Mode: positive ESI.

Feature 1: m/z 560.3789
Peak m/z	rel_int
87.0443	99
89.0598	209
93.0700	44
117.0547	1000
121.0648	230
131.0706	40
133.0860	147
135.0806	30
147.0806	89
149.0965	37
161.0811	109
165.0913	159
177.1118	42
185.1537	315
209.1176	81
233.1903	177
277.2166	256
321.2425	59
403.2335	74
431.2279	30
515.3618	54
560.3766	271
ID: Likely formula C29H50O9 ([M+NH4]+, ion C29H54NO9+). Likely class: Benzene and substituted derivatives. (p = 0.97). Elutes at 10.8 min.
Possible structures for C29H50O9 [M+NH4]+ (probability): COC(=O)COCCOCCOCCOCCOCCOCCOc1ccc(C(C)(C)CC(C)(C)C)cc1 (in silico): 22% | CCCCCCCCc1ccc(OCCOCCOCCOCCOCCOCCOCC(=O)OC)cc1: 4% | something else: 74%
Annotated peaks: 560.3766 precursor | 403.2335 C20H35O8+ | 321.2425 C20H33O3+ | 277.2166 C18H29O2+ | 233.1903 C16H25O+ | 209.1176 C12H17O3+ | 185.1537 C11H21O2+ | 177.1118 C8H17O4+ | 165.0913 C10H13O2+ | 161.0811 C7H13O4+ | 147.0806 C10H11O+ | 133.0860 C6H13O3+ | 121.0648 C8H9O+ | 117.0547 C5H9O3+ | 93.0700 C7H9+ | 89.0598 C4H9O2+ | 87.0443 C4H7O2+

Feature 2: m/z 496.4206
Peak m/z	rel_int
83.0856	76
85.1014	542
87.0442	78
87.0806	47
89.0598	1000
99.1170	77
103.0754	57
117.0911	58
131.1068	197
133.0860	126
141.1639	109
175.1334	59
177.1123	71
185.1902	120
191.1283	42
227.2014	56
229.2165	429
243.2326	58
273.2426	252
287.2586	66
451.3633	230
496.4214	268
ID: Likely formula C26H54O7 ([M+NH4]+, ion C26H58NO7+). Likely class: Organooxygen compounds. (p = 0.96). Elutes at 10.9 min.
Annotated peaks: 496.4214 precursor | 451.3633 C24H51O7+ (loss of C2H7N) | 243.2326 C15H31O2+ | 229.2165 C14H29O2+ | 227.2014 C14H27O2+ | 191.1283 C9H19O4+ | 185.1902 C12H25O+ | 175.1334 C9H19O3+ | 141.1639 C10H21+ | 131.1068 C7H15O2+ | 117.0911 C6H13O2+ | 103.0754 C5H11O2+ | 99.1170 C7H15+ | 87.0806 C5H11O+ | 87.0442 C4H7O2+ | 85.1014 C6H13+ | 83.0856 C6H11+

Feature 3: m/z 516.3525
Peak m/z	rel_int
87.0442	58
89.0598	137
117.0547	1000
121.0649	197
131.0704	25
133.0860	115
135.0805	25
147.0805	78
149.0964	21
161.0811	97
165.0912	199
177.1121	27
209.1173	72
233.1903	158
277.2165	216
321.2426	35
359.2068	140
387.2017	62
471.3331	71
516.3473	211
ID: Likely formula C27H46O8 ([M+NH4]+, ion C27H50NO8+). Likely class: Benzene and substituted derivatives. (p = 0.99). Elutes at 10.8 min.
Possible structures for C27H46O8 [M+NH4]+ (probability): COC(=O)COCCOCCOCCOCCOCCOc1ccc(C(C)(C)CC(C)(C)C)cc1 (in silico): 23% | something else: 77%
Annotated peaks: 516.3473 precursor | 471.3331 C26H47O7+ (loss of CH3NO) | 387.2017 C19H31O8+ | 359.2068 C18H31O7+ | 277.2165 C18H29O2+ | 233.1903 C16H25O+ | 209.1173 C12H17O3+ | 165.0912 C10H13O2+ | 161.0811 C7H13O4+ | 147.0805 C10H11O+ | 121.0649 C8H9O+ | 117.0547 C5H9O3+ | 87.0442 C4H7O2+

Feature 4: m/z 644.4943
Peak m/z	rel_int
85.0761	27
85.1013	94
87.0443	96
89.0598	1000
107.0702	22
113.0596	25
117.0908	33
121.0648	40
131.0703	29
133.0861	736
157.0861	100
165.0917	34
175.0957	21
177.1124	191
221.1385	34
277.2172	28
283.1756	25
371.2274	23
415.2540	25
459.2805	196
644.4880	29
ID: Likely formula C32H66O11 ([M+NH4]+, ion C32H70NO11+). Likely class: Organooxygen compounds. (p = 0.89). Elutes at 10.9 min.
Possible structures for C32H66O11 [M+NH4]+ (probability): CCCCCCCCCCCCOCCOCCOCCOCCOCCOCCOCCOCCOCCOCCO: 37% | CC(C)CC(C)CC(CC(C)C)OCCOCCOCCOCCOCCOCCOCCOCCOCCOCCO: 6% | CCCCCCCCCCC(C)OCCOCCOCCOCCOCCOCCOCCOCCOCCOCCO (in silico): 4% | something else: 53%
Annotated peaks: 644.4880 precursor | 459.2805 C20H43O11+ | 177.1124 C8H17O4+ | 157.0861 C8H13O3+ | 133.0861 C6H13O3+ | 121.0648 C8H9O+ | 89.0598 C4H9O2+ | 87.0443 C4H7O2+ | 85.1013 C6H13+

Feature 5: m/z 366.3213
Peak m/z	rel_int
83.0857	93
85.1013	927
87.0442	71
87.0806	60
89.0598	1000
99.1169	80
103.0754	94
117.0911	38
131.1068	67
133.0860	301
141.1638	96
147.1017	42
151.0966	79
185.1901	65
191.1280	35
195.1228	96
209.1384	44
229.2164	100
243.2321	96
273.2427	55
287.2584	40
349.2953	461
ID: Likely formula C19H40O5 ([M+NH4]+, ion C19H44NO5+). Likely class: Organooxygen compounds. (p = 0.99). Elutes at 10.8 min.
Annotated peaks: 349.2953 C19H41O5+ (loss of NH3) | 287.2584 C17H35O3+ (loss of C2H9NO2) | 273.2427 C16H33O3+ (loss of C3H11NO2) | 209.1384 C9H21O5+ | 195.1228 C8H19O5+ | 185.1901 C12H25O+ | 151.0966 C6H15O4+ | 147.1017 C7H15O3+ | 141.1638 C10H21+ | 131.1068 C7H15O2+ | 103.0754 C5H11O2+ | 99.1169 C7H15+ | 87.0806 C5H11O+ | 87.0442 C4H7O2+ | 85.1013 C6H13+ | 83.0857 C6H11+

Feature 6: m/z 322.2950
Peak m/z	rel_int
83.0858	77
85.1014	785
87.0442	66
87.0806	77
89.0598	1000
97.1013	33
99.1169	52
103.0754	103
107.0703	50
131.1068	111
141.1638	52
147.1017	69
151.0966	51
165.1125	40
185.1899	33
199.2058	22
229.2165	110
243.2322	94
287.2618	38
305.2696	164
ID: Likely formula C17H36O4 ([M+NH4]+, ion C17H40NO4+). Likely class: Organooxygen compounds. (p = 0.98). Elutes at 10.8 min.
Possible structures for C17H36O4 [M+NH4]+ (probability): CCCCCCCCCCOCCOCCOCC(C)O (in silico): 16% | something else: 84%
Annotated peaks: 305.2696 C17H37O4+ (loss of NH3) | 243.2322 C15H31O2+ (loss of C2H9NO2) | 229.2165 C14H29O2+ (loss of C3H11NO2) | 151.0966 C6H15O4+ | 147.1017 C7H15O3+ | 141.1638 C10H21+ | 131.1068 C7H15O2+ | 107.0703 C4H11O3+ | 103.0754 C5H11O2+ | 99.1169 C7H15+ | 87.0806 C5H11O+ | 87.0442 C4H7O2+ | 85.1014 C6H13+ | 83.0858 C6H11+

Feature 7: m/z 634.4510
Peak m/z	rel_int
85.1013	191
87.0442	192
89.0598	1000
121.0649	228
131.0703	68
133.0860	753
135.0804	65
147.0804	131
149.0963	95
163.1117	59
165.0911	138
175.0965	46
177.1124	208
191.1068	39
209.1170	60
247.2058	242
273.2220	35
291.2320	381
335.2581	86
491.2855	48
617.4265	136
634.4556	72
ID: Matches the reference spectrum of Nonoxynol-9. Formula C33H60O10, ion [M+NH4]+, structure c1cc(OCCOCCOCCOCCOCCOCCOCCOCCOCCO)ccc1CCCCCCCCC. Class: Phenol ethers. Elutes at 10.8 min.
Annotated peaks: 634.4556 precursor | 617.4265 C33H61O10+ (loss of NH3) | 491.2855 C24H43O10+ | 335.2581 C21H35O3+ | 291.2320 C19H31O2+ | 273.2220 C19H29O+ | 247.2058 C17H27O+ | 209.1170 C12H17O3+ | 191.1068 C12H15O2+ | 177.1124 C8H17O4+ | 175.0965 C8H15O4+ | 165.0911 C10H13O2+ | 163.1117 C11H15O+ | 149.0963 C10H13O+ | 147.0804 C10H11O+ | 135.0804 C9H11O+ | 133.0860 C6H13O3+ | 131.0703 C6H11O3+ | 121.0649 C8H9O+ | 89.0598 C4H9O2+ | 87.0442 C4H7O2+ | 85.1013 C6H13+

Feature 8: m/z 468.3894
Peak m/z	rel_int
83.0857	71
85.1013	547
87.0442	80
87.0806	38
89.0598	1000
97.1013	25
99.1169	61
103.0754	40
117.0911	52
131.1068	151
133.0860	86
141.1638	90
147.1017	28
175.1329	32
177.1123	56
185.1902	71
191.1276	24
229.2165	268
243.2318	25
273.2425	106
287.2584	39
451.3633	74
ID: Likely formula C24H50O7 ([M+NH4]+, ion C24H54NO7+). Likely class: Organooxygen compounds. (p = 0.99). Elutes at 10.9 min.
Annotated peaks: 451.3633 C24H51O7+ (loss of NH3) | 229.2165 C14H29O2+ | 185.1902 C12H25O+ | 141.1638 C10H21+ | 131.1068 C7H15O2+ | 117.0911 C6H13O2+ | 99.1169 C7H15+ | 87.0442 C4H7O2+ | 85.1013 C6H13+ | 83.0857 C6H11+

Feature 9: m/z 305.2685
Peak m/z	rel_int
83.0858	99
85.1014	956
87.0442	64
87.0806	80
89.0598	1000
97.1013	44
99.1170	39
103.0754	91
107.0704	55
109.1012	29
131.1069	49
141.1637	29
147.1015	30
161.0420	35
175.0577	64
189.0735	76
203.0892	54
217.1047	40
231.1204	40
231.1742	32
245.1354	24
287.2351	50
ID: Likely formula C17H36O4 ([M+H]+, ion C17H37O4+). Likely class: Organooxygen compounds. (p = 0.98). Elutes at 10.8 min.
Possible structures for C17H36O4 [M+H]+ (probability): CCCCCCCCCCOCCOCCOCC(C)O (in silico): 17% | CCCCCCCCCCOCCOCCOCCCO (in silico): 3% | something else: 80%
Annotated peaks: 131.1069 C7H15O2+ | 107.0704 C4H11O3+ | 103.0754 C5H11O2+ | 97.1013 C7H13+ | 87.0806 C5H11O+ | 87.0442 C4H7O2+ | 85.1014 C6H13+ | 83.0858 C6H11+

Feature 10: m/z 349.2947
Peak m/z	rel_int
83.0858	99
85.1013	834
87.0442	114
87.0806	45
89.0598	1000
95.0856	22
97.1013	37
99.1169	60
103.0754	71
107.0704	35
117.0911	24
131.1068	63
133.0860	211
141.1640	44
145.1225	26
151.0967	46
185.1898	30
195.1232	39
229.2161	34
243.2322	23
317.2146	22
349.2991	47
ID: The ion is C19H41O5+. Likely class: Organooxygen compounds. (p = 1.00) May be an in-source fragment of scan 5. Elutes at 10.8 min.
Annotated peaks: 349.2991 precursor | 151.0967 C6H15O4+ | 141.1640 C10H21+ | 131.1068 C7H15O2+ | 103.0754 C5H11O2+ | 99.1169 C7H15+ | 87.0806 C5H11O+ | 87.0442 C4H7O2+ | 85.1013 C6H13+ | 83.0858 C6H11+

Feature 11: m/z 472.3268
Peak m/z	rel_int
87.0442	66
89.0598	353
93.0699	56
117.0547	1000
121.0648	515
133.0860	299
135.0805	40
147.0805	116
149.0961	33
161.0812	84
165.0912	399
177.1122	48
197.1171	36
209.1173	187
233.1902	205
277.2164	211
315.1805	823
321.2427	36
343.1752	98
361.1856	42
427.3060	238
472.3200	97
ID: Tentative composition C25H46NO7+. Likely class: Benzene and substituted derivatives. (p = 0.90). Elutes at 10.8 min.
Annotated peaks: 427.3060 C24H43O6+ (loss of CH3NO) | 343.1752 C17H27O7+ | 315.1805 C16H27O6+ | 277.2164 C18H29O2+ | 233.1902 C16H25O+ | 209.1173 C12H17O3+ | 165.0912 C10H13O2+ | 161.0812 C7H13O4+ | 147.0805 C10H11O+ | 135.0805 C9H11O+ | 121.0648 C8H9O+ | 117.0547 C5H9O3+ | 93.0699 C7H9+ | 87.0442 C4H7O2+

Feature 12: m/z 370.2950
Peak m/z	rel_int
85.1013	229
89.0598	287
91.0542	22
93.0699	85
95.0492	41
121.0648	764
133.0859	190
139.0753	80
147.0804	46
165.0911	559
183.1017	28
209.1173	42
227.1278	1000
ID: Likely formula C21H36O4 ([M+NH4]+, ion C21H40NO4+). Likely class: Phenol ethers. (p = 0.99). Elutes at 10.8 min.
Possible structures for C21H36O4 [M+NH4]+ (probability): CCCCCCC(C)(C)c1ccc(OCCOCCOCCO)cc1: 29% | something else: 71%
Annotated peaks: 227.1278 C12H19O4+ | 165.0911 C10H13O2+ | 147.0804 C10H11O+ | 139.0753 C8H11O2+ | 121.0648 C8H9O+ | 95.0492 C6H7O+ | 93.0699 C7H9+ | 85.1013 C6H13+

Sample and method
Source given for the study: environmental samples
Instrument: Q Exactive
Study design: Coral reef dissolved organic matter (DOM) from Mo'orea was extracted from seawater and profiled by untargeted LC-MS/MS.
Material: seawater DOM (PPL extract)
Setting: coral reef, Mo'orea
Method: Q Exactive LC-MS/MS, PPL extract
Title: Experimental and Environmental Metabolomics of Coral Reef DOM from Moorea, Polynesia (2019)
